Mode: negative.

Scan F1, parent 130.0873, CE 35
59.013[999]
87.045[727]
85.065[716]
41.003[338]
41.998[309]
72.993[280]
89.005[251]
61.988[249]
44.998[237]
The ion is C6H12NO2-. Eluted at 405 s.
Annotated peaks: 41.003 C2HO- (C4H11NO lost); 41.998 CNO- (C5H12O lost); 44.998 CHO2- (C5H11N lost); 59.013 C2H3O2- (C4H9N lost); 85.065 C5H9O- (CH3NO lost); 87.045 C4H7O2- (C2H5N lost)

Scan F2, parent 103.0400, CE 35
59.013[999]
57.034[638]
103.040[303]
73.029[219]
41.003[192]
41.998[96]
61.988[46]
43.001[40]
The ion is C4H7O3-. Eluted at 406 s.
Annotated peaks: 41.003 C2HO- (C2H6O2 lost); 57.034 C3H5O- (CH2O2 lost); 59.013 C2H3O2- (C2H4O lost); 73.029 C3H5O2- (CH2O lost); 103.040 C4H7O3- precursor

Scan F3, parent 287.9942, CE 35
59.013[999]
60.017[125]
Not annotated. Eluted at 406 s.

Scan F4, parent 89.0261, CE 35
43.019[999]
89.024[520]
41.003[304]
The ion is C3H5O3-. Eluted at 407 s.
Annotated peaks: 41.003 C2HO- (CH4O2 lost); 43.019 C2H3O- (CH2O2 lost); 89.024 C3H5O3- precursor

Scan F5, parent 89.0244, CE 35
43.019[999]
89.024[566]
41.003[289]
The ion is C3H5O3-. Eluted at 408 s.
Annotated peaks: 41.003 C2HO- (CH4O2 lost); 43.019 C2H3O- (CH2O2 lost); 89.024 C3H5O3- precursor

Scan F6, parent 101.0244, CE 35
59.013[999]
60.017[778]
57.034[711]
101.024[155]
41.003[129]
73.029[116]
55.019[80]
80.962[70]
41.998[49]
The ion is C4H5O3-. Eluted at 409 s.
Annotated peaks: 41.003 C2HO- (C2H4O2 lost); 55.019 C3H3O- (CH2O2 lost); 57.034 C3H5O- (CO2 lost); 59.013 C2H3O2- (C2H2O lost); 73.029 C3H5O2- (CO lost); 101.024 C4H5O3- precursor

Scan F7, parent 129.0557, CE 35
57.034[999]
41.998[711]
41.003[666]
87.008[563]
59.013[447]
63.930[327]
The ion is C6H9O3-. Eluted at 409 s.
Annotated peaks: 41.003 C2HO- (C4H8O2 lost); 57.034 C3H5O- (C3H4O2 lost); 59.013 C2H3O2- (C4H6O lost); 87.008 C3H3O3- (C3H6 lost)

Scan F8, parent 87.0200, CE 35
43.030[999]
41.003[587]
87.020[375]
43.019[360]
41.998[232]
The ion is C2H3N2O2-. Eluted at 410 s.
Annotated peaks: 41.998 CNO- (CH3NO lost); 87.020 C2H3N2O2- precursor

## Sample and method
Organism or sample type: Homo sapiens
MS platform: Thermo Orbitrap Fusion Lumos Tribrid
Study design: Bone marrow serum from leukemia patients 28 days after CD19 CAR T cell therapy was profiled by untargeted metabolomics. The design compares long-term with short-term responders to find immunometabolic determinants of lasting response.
Time: day 28 after CAR T infusion
Material: bone marrow serum
Treatment: CD19 CAR T cell therapy
Clinical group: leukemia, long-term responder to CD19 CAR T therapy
Method: HILIC negative
Title: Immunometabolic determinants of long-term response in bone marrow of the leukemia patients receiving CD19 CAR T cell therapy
